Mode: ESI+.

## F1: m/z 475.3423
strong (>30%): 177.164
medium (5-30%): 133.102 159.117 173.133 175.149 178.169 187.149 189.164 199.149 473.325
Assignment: Ion C29H47O5+, likely [M+H]+ of C29H46O5; structure open. Confidence 0.93. Eluted at 302 s.
Annotated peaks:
199.149 C15H19+
189.164 C14H21+
187.149 C14H19+
177.164 C13H21+
175.149 C13H19+
173.133 C13H17+
159.117 C12H15+
133.102 C10H13+

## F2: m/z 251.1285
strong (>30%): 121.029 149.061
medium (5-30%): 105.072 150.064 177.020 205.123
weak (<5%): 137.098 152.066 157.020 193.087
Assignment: Ion C14H19O4+, likely [M+H]+ of C14H18O4; structure open. Likely class: Organooxygen compounds. Confidence 0.96. Eluted at 291 s.
Annotated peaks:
205.123 C13H17O2+ (loss of CH2O2)
193.087 C11H13O3+ (loss of C3H6O)
149.061 C9H9O2+
121.029 C7H5O2+
105.072 C8H9+

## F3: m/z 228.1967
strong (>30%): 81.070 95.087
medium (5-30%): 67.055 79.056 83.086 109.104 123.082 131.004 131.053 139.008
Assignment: Ion formula C13H26NO2+; adduct and structure open. Confidence 1.00. Eluted at 297 s.
Annotated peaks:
123.082 C8H11O+
95.087 C7H11+
83.086 C6H11+
81.070 C6H9+
79.056 C6H7+
67.055 C5H7+

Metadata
Sample origin: Ceratotherium simum simum
Acquired on: maXis
Preparation in this study: Fecal extracts from a standard methanol extraction; C18 reversed-phase UHPLC with positive-mode LC-MS/MS on a Bruker maXis Impact.
Study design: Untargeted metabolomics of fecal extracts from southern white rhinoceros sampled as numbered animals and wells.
Material: feces
Extract: methanol
Method: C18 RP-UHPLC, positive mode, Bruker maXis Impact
Project: SD Zoo - TheWilds - Maxis
MassIVE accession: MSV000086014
